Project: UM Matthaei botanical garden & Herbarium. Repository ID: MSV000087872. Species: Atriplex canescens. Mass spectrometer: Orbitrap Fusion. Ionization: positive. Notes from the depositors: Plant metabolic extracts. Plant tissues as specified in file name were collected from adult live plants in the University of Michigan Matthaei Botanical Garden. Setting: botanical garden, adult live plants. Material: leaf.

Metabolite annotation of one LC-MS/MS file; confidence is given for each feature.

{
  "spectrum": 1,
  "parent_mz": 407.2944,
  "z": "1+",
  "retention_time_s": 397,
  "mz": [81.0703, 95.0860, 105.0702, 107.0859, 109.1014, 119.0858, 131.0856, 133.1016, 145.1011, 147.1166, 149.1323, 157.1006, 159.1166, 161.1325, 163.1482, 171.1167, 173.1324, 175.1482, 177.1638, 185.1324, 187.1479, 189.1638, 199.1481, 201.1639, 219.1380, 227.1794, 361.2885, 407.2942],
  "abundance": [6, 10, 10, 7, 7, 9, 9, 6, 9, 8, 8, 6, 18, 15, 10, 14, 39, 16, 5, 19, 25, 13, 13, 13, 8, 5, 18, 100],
  "annotation": ["C6H9+", "C7H11+", "C8H9+", "C8H11+", "C8H13+", "C9H11+", "C10H11+", "C10H13+", "C11H13+", "C11H15+", "C11H17+", "C12H13+", "C12H15+", "C12H17+", "C12H19+", "C13H15+", "C13H17+", "C13H19+", "C13H21+", "C14H17+", "C14H19+", "C14H21+", "C15H19+", "C15H21+", "C14H19O2+", "C17H23+", "C27H37+ loss of CH2O2", "C28H39O2+ (precursor)"]
}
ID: Ion formula C28H39O2+; adduct and structure open. Confidence 0.99.

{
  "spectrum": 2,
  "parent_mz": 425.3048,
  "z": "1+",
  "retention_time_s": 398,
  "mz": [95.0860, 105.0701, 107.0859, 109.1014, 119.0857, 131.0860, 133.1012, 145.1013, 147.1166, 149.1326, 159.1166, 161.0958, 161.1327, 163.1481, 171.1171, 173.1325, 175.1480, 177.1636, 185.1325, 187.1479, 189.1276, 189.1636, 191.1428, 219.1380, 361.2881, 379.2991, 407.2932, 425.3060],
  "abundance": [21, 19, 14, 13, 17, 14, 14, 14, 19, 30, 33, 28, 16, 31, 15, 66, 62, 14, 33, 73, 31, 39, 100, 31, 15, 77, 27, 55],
  "annotation": ["C7H11+", "C8H9+", "C8H11+", "C8H13+", "C9H11+", "C10H11+", "C10H13+", "C11H13+", "C11H15+", "C11H17+", "C12H15+", "C11H13O+", "C12H17+", "C12H19+", "C13H15+", "C13H17+", "C13H19+", "C13H21+", "C14H17+", "C14H19+", "C13H17O+", "C14H21+", "C13H19O+", "C14H19O2+", "C27H37+ loss of CH2O2 + H2O", "C27H39O+ loss of CH2O2", "C28H39O2+ loss of H2O", "C28H41O3+ (precursor)"]
}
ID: Ion formula C28H41O3+; adduct and structure open. Confidence 1.00.

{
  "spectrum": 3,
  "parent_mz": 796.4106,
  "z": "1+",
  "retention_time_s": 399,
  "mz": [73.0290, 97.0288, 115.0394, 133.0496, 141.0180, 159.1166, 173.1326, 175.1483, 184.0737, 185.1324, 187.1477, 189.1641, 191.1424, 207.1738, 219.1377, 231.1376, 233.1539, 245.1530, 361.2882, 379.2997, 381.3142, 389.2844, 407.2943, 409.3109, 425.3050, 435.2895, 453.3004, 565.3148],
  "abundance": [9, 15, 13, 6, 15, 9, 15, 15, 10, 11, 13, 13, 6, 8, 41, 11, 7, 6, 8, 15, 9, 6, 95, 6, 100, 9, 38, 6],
  "annotation": ["C3H5O2+", "C5H5O2+", "C5H7O3+", "C5H9O4+", "C6H5O4+", "C12H15+", "C13H17+", "C13H19+", "C9H12O4+•", "C14H17+", "C14H19+", "C14H21+", "C13H19O+", "C14H23O+", "C14H19O2+", "C15H19O2+", "C15H21O2+", "C16H21O2+", "C27H37+", "C27H39O+", "C27H41O+", "C28H37O+", "C28H39O2+", "C28H41O2+", "C28H41O3+", "C29H39O3+", "C29H41O4+", ""]
}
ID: Ion C40H62NO15+, likely [M+NH4]+ of C40H58O15; structure open. Confidence 0.99.

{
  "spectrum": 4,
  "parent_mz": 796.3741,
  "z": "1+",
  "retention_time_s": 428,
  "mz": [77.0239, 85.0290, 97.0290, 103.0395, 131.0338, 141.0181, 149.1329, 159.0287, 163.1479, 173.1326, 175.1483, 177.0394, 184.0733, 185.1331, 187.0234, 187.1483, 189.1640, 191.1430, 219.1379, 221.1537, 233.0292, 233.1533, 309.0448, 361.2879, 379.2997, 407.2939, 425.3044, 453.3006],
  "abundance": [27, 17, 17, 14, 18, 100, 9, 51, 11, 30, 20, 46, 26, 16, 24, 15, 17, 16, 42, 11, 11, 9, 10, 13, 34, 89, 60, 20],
  "annotation": ["C2H5O3+", "C4H5O2+", "C5H5O2+", "C4H7O3+", "C5H7O4+", "C6H5O4+", "C11H17+", "C6H7O5+", "C12H19+", "C13H17+", "C13H19+", "C6H9O6+", "C9H12O4+•", "C14H17+", "C7H7O6+", "C14H19+", "C14H21+", "C13H19O+", "C14H19O2+", "C14H21O2+", "C8H9O8+", "C15H21O2+", "C10H13O11+", "C27H37+", "C27H39O+", "C28H39O2+", "C28H41O3+", "C29H41O4+"]
}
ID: Ion C39H58NO16+, likely [M+NH4]+ of C39H54O16; structure open. Confidence 0.97.
